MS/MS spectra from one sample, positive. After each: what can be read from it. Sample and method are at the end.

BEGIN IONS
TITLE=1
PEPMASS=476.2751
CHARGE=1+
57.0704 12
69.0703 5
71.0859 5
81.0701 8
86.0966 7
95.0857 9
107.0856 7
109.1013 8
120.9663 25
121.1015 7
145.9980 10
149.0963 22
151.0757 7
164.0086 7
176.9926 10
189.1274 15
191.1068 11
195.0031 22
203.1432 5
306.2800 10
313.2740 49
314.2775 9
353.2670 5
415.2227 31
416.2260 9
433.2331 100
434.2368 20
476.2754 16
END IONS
[M+Na]+ of C21H44NO7P. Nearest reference: LPE 16:0; the fit is partial. (lysophosphatidylethanolamine). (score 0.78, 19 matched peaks). tR 303 s.
Annotated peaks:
- 57.0704 C4H9+
- 69.0703 C5H9+
- 71.0859 C5H11+
- 81.0701 C6H9+
- 95.0857 C7H11+
- 109.1013 C8H13+
- 145.9980 C2H6NNaO3P+
- 164.0086 C2H8NNaO4P+
- 176.9926 C3H7NaO5P+
- 195.0031 C3H9NaO6P+
- 313.2740 C19H37O3+
- 353.2670 C19H38NaO4+
- 415.2227 C19H37NaO6P+ (C2H7NO lost)
- 433.2331 C19H39NaO7P+ (C2H5N lost)
- 476.2754 C21H44NNaO7P+ precursor

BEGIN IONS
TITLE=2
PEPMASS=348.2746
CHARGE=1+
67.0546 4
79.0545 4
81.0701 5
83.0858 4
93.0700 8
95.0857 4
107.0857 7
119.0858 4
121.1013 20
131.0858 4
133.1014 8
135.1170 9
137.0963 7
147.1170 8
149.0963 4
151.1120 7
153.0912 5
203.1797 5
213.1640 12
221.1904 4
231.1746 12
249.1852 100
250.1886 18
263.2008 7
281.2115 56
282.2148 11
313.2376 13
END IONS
C18H38NO5+; most likely C18H34O5 as [M+NH4]+. No structure assigned. Class: Fatty Acyls. tR 304 s.
Candidates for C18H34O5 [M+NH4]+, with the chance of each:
- COC(=O)CCCCCCCC(O)CCCCCCC(=O)OC (in silico): 0.11
- COC(=O)CCCCCCCCC(O)CCCCCC(=O)OC (in silico): 0.03
- something else: 0.86
Annotated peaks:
- 81.0701 C6H9+
- 93.0700 C7H9+
- 95.0857 C7H11+
- 107.0857 C8H11+
- 131.0858 C10H11+
- 133.1014 C10H13+
- 135.1170 C10H15+
- 137.0963 C9H13O+
- 147.1170 C11H15+
- 149.0963 C10H13O+
- 151.1120 C10H15O+
- 153.0912 C9H13O2+
- 203.1797 C15H23+
- 221.1904 C15H25O+
- 231.1746 C16H23O+
- 249.1852 C16H25O2+ (C2H13NO3 lost)
- 263.2008 C17H27O2+ (CH11NO3 lost)
- 281.2115 C17H29O3+ (CH9NO2 lost)
- 313.2376 C18H33O4+ (H2O + NH3 lost)

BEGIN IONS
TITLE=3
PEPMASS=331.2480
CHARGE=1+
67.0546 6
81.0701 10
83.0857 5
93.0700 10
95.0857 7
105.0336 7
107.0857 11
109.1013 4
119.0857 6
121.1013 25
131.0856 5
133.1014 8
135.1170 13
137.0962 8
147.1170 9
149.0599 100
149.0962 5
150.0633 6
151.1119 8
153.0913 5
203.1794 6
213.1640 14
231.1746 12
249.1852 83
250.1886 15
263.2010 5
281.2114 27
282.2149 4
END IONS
C18H35O5+; most likely C18H34O5 as [M+H]+. No structure assigned. Class: Fatty Acyls. tR 304 s.
Candidates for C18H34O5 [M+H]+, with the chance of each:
- COC(=O)CCCCCCCC(O)CCCCCCC(=O)OC (in silico): 0.13
- something else: 0.87
Annotated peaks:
- 67.0546 C5H7+
- 81.0701 C6H9+
- 83.0857 C6H11+
- 93.0700 C7H9+
- 95.0857 C7H11+
- 105.0336 C7H5O+
- 107.0857 C8H11+
- 109.1013 C8H13+
- 119.0857 C9H11+
- 131.0856 C10H11+
- 133.1014 C10H13+
- 135.1170 C10H15+
- 137.0962 C9H13O+
- 147.1170 C11H15+
- 149.0599 C9H9O2+
- 149.0962 C10H13O+
- 151.1119 C10H15O+
- 153.0913 C9H13O2+
- 203.1794 C15H23+
- 213.1640 C16H21+
- 231.1746 C16H23O+
- 249.1852 C16H25O2+ (C2H10O3 lost)
- 263.2010 C17H27O2+ (CH8O3 lost)
- 281.2114 C17H29O3+ (CH6O2 lost)

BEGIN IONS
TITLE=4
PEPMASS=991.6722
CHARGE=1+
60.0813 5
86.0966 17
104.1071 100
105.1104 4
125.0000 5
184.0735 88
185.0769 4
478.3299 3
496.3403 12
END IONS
Composition C48H101N2O14P2+; not identified further. Class: Glycerophospholipids. tR 305 s.
Annotated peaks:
- 60.0813 C3H10N+
- 86.0966 C5H12N+
- 104.1071 C5H14NO+
- 125.0000 C2H6O4P+
- 184.0735 C5H15NO4P+
- 496.3403 C24H51NO7P+

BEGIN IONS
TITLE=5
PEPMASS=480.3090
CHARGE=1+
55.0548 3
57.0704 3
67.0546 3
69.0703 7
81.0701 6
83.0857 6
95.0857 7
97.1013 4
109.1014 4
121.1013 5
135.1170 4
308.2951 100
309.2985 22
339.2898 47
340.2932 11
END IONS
[M+H]+ of LPE 18:1, C23H46NO7P (rule-based lipid annotation). tR 306 s.
Annotated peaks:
- 69.0703 C5H9+
- 81.0701 C6H9+
- 83.0857 C6H11+
- 95.0857 C7H11+
- 97.1013 C7H13+
- 109.1014 C8H13+
- 308.2951 C20H38NO+
- 339.2898 C21H39O3+

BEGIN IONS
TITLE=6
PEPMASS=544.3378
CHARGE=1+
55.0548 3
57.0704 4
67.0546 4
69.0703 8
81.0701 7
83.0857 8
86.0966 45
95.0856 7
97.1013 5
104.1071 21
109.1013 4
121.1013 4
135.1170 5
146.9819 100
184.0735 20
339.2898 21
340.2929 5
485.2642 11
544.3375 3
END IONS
[M+Na]+ of LPC 18:1, C26H52NO7P. tR 306 s.
Annotated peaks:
- 69.0703 C5H9+
- 81.0701 C6H9+
- 83.0857 C6H11+
- 86.0966 C5H12N+
- 95.0856 C7H11+
- 97.1013 C7H13+
- 104.1071 C5H14NO+
- 109.1013 C8H13+
- 135.1170 C10H15+
- 146.9819 C2H5NaO4P+
- 339.2898 C21H39O3+
- 485.2642 C23H43NaO7P+ (C3H9N lost)
- 544.3375 C26H52NNaO7P+ precursor

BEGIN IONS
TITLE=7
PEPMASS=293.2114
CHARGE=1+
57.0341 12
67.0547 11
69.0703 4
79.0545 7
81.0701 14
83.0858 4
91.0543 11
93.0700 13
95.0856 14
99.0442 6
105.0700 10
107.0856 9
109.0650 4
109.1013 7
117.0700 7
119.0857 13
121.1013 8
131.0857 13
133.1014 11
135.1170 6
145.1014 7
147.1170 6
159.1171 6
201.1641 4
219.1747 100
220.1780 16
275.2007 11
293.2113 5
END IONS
Composition C18H29O3+; not identified further. tR 307 s.
Annotated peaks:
- 57.0341 C3H5O+
- 67.0547 C5H7+
- 69.0703 C5H9+
- 79.0545 C6H7+
- 81.0701 C6H9+
- 91.0543 C7H7+
- 93.0700 C7H9+
- 95.0856 C7H11+
- 99.0442 C5H7O2+
- 105.0700 C8H9+
- 107.0856 C8H11+
- 109.0650 C7H9O+
- 109.1013 C8H13+
- 117.0700 C9H9+
- 119.0857 C9H11+
- 131.0857 C10H11+
- 133.1014 C10H13+
- 135.1170 C10H15+
- 145.1014 C11H13+
- 147.1170 C11H15+
- 159.1171 C12H15+
- 201.1641 C15H21+ (C3H8O3 lost)
- 219.1747 C15H23O+ (C3H6O2 lost)
- 275.2007 C18H27O2+ (H2O lost)
- 293.2113 C18H29O3+ precursor

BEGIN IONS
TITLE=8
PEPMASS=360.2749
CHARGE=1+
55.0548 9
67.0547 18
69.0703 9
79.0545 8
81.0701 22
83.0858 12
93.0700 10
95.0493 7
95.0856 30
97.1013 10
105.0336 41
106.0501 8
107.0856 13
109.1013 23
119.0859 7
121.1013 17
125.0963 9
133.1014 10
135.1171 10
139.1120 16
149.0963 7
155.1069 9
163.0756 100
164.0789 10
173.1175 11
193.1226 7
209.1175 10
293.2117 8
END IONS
C19H38NO5+; most likely C19H34O5 as [M+NH4]+. No structure assigned. tR 309 s.
Annotated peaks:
- 55.0548 C4H7+
- 67.0547 C5H7+
- 69.0703 C5H9+
- 79.0545 C6H7+
- 81.0701 C6H9+
- 83.0858 C6H11+
- 93.0700 C7H9+
- 95.0493 C6H7O+
- 95.0856 C7H11+
- 97.1013 C7H13+
- 105.0336 C7H5O+
- 107.0856 C8H11+
- 109.1013 C8H13+
- 119.0859 C9H11+
- 125.0963 C8H13O+
- 133.1014 C10H13+
- 135.1171 C10H15+
- 139.1120 C9H15O+
- 149.0963 C10H13O+
- 155.1069 C9H15O2+
- 163.0756 C10H11O2+
- 173.1175 C9H17O3+
- 193.1226 C12H17O2+
- 293.2117 C18H29O3+ (CH9NO2 lost)

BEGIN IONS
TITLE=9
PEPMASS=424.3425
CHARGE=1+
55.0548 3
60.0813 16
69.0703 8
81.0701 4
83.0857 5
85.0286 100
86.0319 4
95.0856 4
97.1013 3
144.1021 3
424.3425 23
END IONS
Composition C25H46NO4+; not identified further. Class: Fatty Acyls. tR 309 s.
Annotated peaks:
- 60.0813 C3H10N+
- 69.0703 C5H9+
- 83.0857 C6H11+
- 85.0286 C4H5O2+
- 424.3425 C25H46NO4+ precursor

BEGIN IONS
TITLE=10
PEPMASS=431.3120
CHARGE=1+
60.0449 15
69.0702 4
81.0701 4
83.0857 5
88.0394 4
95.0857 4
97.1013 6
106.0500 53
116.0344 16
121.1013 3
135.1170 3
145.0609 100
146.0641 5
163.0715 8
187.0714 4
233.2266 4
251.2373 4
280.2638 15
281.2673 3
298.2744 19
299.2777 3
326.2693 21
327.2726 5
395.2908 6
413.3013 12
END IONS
C22H43N2O6+; most likely C22H42N2O6 as [M+H]+. No structure assigned. Class: Carboxylic acids and derivatives. tR 310 s.
Candidates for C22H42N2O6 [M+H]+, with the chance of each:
- N-3-hydroxy-13-methyl-hexadecanoyl glycyl-serine, CC(C)CCCCCCCCCCCC(O)CC(=O)NCC(=O)NC(CO)C(=O)O: 0.30
- CCCCCCCCCCCCCCC(O)CC(=O)NCC(=O)NC(CO)C(=O)O (in silico): 0.03
- CCCC(C)CCCCCCCCCC(O)CC(=O)NCC(=O)NC(CO)C(=O)O: 0.03
- something else: 0.64
Annotated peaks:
- 60.0449 C2H6NO+
- 81.0701 C6H9+
- 83.0857 C6H11+
- 88.0394 C3H6NO2+
- 95.0857 C7H11+
- 97.1013 C7H13+
- 106.0500 C3H8NO3+
- 116.0344 C4H6NO3+
- 145.0609 C5H9N2O3+
- 163.0715 C5H11N2O4+
- 233.2266 C17H29+
- 280.2638 C18H34NO+
- 298.2744 C18H36NO2+
- 326.2693 C19H36NO3+
- 395.2908 C22H39N2O4+ (2 H2O lost)
- 413.3013 C22H41N2O5+ (H2O lost)

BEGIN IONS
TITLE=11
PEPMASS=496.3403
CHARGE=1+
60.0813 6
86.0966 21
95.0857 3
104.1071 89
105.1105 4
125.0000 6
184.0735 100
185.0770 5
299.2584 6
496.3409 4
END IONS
[M+H]+ of LPC 16:0, C24H50NO7P (rule-based lipid annotation). tR 311 s.
Annotated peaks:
- 60.0813 C3H10N+
- 86.0966 C5H12N+
- 104.1071 C5H14NO+
- 125.0000 C2H6O4P+
- 184.0735 C5H15NO4P+
- 299.2584 C18H35O3+
- 496.3409 C24H51NO7P+ precursor

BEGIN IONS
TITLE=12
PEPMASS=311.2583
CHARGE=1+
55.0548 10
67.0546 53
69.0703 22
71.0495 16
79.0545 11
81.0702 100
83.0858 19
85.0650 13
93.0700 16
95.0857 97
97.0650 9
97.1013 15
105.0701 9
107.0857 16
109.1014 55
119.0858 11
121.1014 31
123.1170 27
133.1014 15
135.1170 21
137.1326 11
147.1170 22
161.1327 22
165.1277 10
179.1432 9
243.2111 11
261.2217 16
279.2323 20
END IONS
Composition C19H35O3+; not identified further. Class: Fatty Acyls. tR 311 s.
Annotated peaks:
- 55.0548 C4H7+
- 67.0546 C5H7+
- 69.0703 C5H9+
- 71.0495 C4H7O+
- 79.0545 C6H7+
- 81.0702 C6H9+
- 83.0858 C6H11+
- 85.0650 C5H9O+
- 93.0700 C7H9+
- 95.0857 C7H11+
- 97.0650 C6H9O+
- 97.1013 C7H13+
- 105.0701 C8H9+
- 107.0857 C8H11+
- 109.1014 C8H13+
- 119.0858 C9H11+
- 123.1170 C9H15+
- 133.1014 C10H13+
- 135.1170 C10H15+
- 137.1326 C10H17+
- 147.1170 C11H15+
- 161.1327 C12H17+
- 165.1277 C11H17O+
- 179.1432 C12H19O+
- 243.2111 C18H27+ (CH8O3 lost)
- 261.2217 C18H29O+ (CH6O2 lost)
- 279.2323 C18H31O2+ (CH4O lost)

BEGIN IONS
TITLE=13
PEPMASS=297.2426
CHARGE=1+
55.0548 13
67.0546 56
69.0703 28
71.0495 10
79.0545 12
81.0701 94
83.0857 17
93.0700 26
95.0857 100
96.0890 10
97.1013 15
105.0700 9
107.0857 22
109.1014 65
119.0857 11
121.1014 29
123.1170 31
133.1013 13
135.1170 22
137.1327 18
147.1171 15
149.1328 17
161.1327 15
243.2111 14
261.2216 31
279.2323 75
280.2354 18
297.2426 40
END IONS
Composition C18H33O3+; not identified further. tR 312 s.
Annotated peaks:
- 55.0548 C4H7+
- 67.0546 C5H7+
- 69.0703 C5H9+
- 71.0495 C4H7O+
- 79.0545 C6H7+
- 81.0701 C6H9+
- 83.0857 C6H11+
- 93.0700 C7H9+
- 95.0857 C7H11+
- 97.1013 C7H13+
- 105.0700 C8H9+
- 107.0857 C8H11+
- 109.1014 C8H13+
- 119.0857 C9H11+
- 123.1170 C9H15+
- 133.1013 C10H13+
- 135.1170 C10H15+
- 137.1327 C10H17+
- 147.1171 C11H15+
- 149.1328 C11H17+
- 161.1327 C12H17+
- 243.2111 C18H27+ (3 H2O lost)
- 261.2216 C18H29O+ (2 H2O lost)
- 279.2323 C18H31O2+ (H2O lost)
- 297.2426 C18H33O3+ precursor

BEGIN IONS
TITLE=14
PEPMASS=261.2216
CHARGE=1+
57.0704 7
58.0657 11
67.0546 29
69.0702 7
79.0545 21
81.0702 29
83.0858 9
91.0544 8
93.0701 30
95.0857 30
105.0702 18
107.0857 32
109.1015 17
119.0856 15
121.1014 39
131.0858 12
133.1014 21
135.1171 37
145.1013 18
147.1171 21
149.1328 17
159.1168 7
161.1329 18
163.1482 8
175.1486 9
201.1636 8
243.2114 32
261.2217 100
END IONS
Composition C18H29O+; not identified further. Possibly an in-source product of scan 12. tR 312 s.
Annotated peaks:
- 57.0704 C4H9+
- 67.0546 C5H7+
- 69.0702 C5H9+
- 79.0545 C6H7+
- 81.0702 C6H9+
- 83.0858 C6H11+
- 91.0544 C7H7+
- 93.0701 C7H9+
- 95.0857 C7H11+
- 105.0702 C8H9+
- 107.0857 C8H11+
- 109.1015 C8H13+
- 119.0856 C9H11+
- 131.0858 C10H11+
- 133.1014 C10H13+
- 135.1171 C10H15+
- 145.1013 C11H13+
- 147.1171 C11H15+
- 149.1328 C11H17+
- 159.1168 C12H15+
- 161.1329 C12H17+
- 163.1482 C12H19+ (C6H10O lost)
- 175.1486 C13H19+ (C5H10O lost)
- 201.1636 C15H21+ (C3H8O lost)
- 243.2114 C18H27+ (H2O lost)
- 261.2217 C18H29O+ precursor

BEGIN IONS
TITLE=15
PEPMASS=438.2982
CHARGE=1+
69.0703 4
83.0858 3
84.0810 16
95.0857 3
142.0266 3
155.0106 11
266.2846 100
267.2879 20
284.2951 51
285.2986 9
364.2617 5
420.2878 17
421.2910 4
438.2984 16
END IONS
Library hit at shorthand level: LPE O-16:1 | C21H44NO6P | [M+H]+. Belongs to ether lysophosphatidylethanolamine. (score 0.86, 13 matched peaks). tR 312 s.
Annotated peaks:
- 83.0858 C6H11+
- 84.0810 C5H10N+
- 95.0857 C7H11+
- 142.0266 C2H9NO4P+
- 155.0106 C3H8O5P+
- 266.2846 C18H36N+
- 284.2951 C18H38NO+
- 364.2617 C18H39NO4P+ (C3H6O2 lost)
- 420.2878 C21H43NO5P+ (H2O lost)
- 438.2984 C21H45NO6P+ precursor

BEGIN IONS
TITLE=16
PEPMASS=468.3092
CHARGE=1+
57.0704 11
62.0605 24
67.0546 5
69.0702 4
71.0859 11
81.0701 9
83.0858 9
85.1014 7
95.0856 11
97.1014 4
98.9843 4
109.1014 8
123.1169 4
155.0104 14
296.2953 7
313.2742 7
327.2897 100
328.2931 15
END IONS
LPE 17:0, C22H46NO7P, [M+H]+; lysophosphatidylethanolamine by its class-specific fragments. tR 314 s.
Annotated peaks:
- 57.0704 C4H9+
- 62.0605 C2H8NO+
- 67.0546 C5H7+
- 69.0702 C5H9+
- 71.0859 C5H11+
- 81.0701 C6H9+
- 83.0858 C6H11+
- 85.1014 C6H13+
- 95.0856 C7H11+
- 97.1014 C7H13+
- 109.1014 C8H13+
- 155.0104 C3H8O5P+
- 296.2953 C19H38NO+
- 313.2742 C19H37O3+
- 327.2897 C20H39O3+

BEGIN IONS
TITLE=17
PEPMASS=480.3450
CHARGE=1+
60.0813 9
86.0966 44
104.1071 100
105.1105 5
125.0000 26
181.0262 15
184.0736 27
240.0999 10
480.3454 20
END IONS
Composition C24H51NO6P+; not identified further. Class: Glycerophospholipids. tR 314 s.
Annotated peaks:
- 60.0813 C3H10N+
- 86.0966 C5H12N+
- 104.1071 C5H14NO+
- 125.0000 C2H6O4P+
- 181.0262 C5H10O5P+
- 184.0736 C5H15NO4P+
- 240.0999 C8H19NO5P+
- 480.3454 C24H51NO6P+ precursor

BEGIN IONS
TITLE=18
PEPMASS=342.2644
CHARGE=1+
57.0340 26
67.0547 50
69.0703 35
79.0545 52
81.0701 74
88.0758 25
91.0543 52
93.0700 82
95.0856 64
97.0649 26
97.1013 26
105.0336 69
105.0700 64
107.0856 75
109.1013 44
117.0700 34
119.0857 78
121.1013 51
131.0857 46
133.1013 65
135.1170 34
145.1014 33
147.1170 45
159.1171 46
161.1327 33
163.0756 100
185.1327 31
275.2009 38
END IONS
Composition C19H36NO4+; not identified further. tR 314 s.
Annotated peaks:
- 57.0340 C3H5O+
- 67.0547 C5H7+
- 69.0703 C5H9+
- 79.0545 C6H7+
- 81.0701 C6H9+
- 91.0543 C7H7+
- 93.0700 C7H9+
- 95.0856 C7H11+
- 97.0649 C6H9O+
- 97.1013 C7H13+
- 105.0336 C7H5O+
- 105.0700 C8H9+
- 107.0856 C8H11+
- 109.1013 C8H13+
- 117.0700 C9H9+
- 119.0857 C9H11+
- 131.0857 C10H11+
- 133.1013 C10H13+
- 135.1170 C10H15+
- 145.1014 C11H13+
- 147.1170 C11H15+
- 159.1171 C12H15+
- 161.1327 C12H17+
- 163.0756 C10H11O2+
- 185.1327 C14H17+
- 275.2009 C18H27O2+ (CH9NO2 lost)

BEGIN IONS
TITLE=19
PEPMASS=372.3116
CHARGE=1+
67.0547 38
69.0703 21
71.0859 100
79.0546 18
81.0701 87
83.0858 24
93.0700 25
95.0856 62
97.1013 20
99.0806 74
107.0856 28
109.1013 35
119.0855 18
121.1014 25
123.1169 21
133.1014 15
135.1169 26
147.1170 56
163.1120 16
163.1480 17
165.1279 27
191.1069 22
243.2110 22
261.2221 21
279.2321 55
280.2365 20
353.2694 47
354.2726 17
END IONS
Composition C21H42NO4+; not identified further. Class: Fatty Acyls. tR 315 s.
Annotated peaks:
- 67.0547 C5H7+
- 69.0703 C5H9+
- 71.0859 C5H11+
- 79.0546 C6H7+
- 81.0701 C6H9+
- 83.0858 C6H11+
- 93.0700 C7H9+
- 95.0856 C7H11+
- 97.1013 C7H13+
- 99.0806 C6H11O+
- 107.0856 C8H11+
- 109.1013 C8H13+
- 119.0855 C9H11+
- 123.1169 C9H15+
- 133.1014 C10H13+
- 135.1169 C10H15+
- 147.1170 C11H15+
- 163.1120 C11H15O+
- 163.1480 C12H19+
- 165.1279 C11H17O+
- 191.1069 C12H15O2+
- 243.2110 C18H27+
- 261.2221 C18H29O+
- 279.2321 C18H31O2+ (C3H11NO2 lost)

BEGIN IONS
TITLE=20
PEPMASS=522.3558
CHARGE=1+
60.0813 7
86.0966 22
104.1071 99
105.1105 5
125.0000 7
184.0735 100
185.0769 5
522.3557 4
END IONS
[M+H]+ of LPC 18:1, C26H52NO7P (rule-based lipid annotation). tR 316 s.
Annotated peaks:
- 60.0813 C3H10N+
- 86.0966 C5H12N+
- 104.1071 C5H14NO+
- 125.0000 C2H6O4P+
- 184.0735 C5H15NO4P+
- 522.3557 C26H53NO7P+ precursor

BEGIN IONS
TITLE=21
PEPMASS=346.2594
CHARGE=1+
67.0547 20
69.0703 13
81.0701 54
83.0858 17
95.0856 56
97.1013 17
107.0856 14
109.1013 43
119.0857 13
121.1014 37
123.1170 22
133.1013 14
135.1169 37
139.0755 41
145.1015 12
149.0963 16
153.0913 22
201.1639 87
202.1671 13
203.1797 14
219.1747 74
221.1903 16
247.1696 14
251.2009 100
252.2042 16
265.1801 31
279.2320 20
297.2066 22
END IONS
C18H36NO5+; most likely C18H32O5 as [M+NH4]+. No structure assigned. tR 316 s.
Annotated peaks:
- 67.0547 C5H7+
- 69.0703 C5H9+
- 81.0701 C6H9+
- 83.0858 C6H11+
- 95.0856 C7H11+
- 97.1013 C7H13+
- 107.0856 C8H11+
- 109.1013 C8H13+
- 119.0857 C9H11+
- 123.1170 C9H15+
- 133.1013 C10H13+
- 135.1169 C10H15+
- 139.0755 C8H11O2+
- 145.1015 C11H13+
- 149.0963 C10H13O+
- 153.0913 C9H13O2+
- 201.1639 C15H21+
- 203.1797 C15H23+
- 219.1747 C15H23O+
- 221.1903 C15H25O+
- 247.1696 C16H23O2+ (C2H13NO3 lost)
- 251.2009 C16H27O2+ (C2H9NO3 lost)
- 265.1801 C16H25O3+ (C2H11NO2 lost)
- 297.2066 C17H29O4+ (CH7NO lost)

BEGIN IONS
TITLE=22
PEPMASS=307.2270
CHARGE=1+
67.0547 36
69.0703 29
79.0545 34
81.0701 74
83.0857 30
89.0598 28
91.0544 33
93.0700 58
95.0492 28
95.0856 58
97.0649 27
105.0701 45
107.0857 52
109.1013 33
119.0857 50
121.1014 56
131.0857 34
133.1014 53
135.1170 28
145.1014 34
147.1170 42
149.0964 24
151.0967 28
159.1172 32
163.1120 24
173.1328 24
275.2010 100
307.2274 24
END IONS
Composition C19H31O3+; not identified further. tR 317 s.
Annotated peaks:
- 67.0547 C5H7+
- 69.0703 C5H9+
- 79.0545 C6H7+
- 81.0701 C6H9+
- 83.0857 C6H11+
- 91.0544 C7H7+
- 93.0700 C7H9+
- 95.0492 C6H7O+
- 95.0856 C7H11+
- 97.0649 C6H9O+
- 105.0701 C8H9+
- 107.0857 C8H11+
- 109.1013 C8H13+
- 119.0857 C9H11+
- 131.0857 C10H11+
- 133.1014 C10H13+
- 135.1170 C10H15+
- 145.1014 C11H13+
- 147.1170 C11H15+
- 149.0964 C10H13O+
- 159.1172 C12H15+
- 163.1120 C11H15O+
- 173.1328 C13H17+
- 275.2010 C18H27O2+ (CH4O lost)
- 307.2274 C19H31O3+ precursor

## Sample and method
Organism or sample type: Mus musculus
Instrument: Q Exactive
Preparation in this study: Feces extracted with cold 50% methanol (10 uL per mg), bead homogenized. UHPLC Kinetex C18, water/acetonitrile with 0.1% formic acid, 10 min gradient, Q Exactive, positive ESI, DDA.
Method: C18 positive mode DDA Q Exactive
Material: feces
Data set: Maternal Infant Mouse Antibiotics
Tags: antibiotics, milk
MassIVE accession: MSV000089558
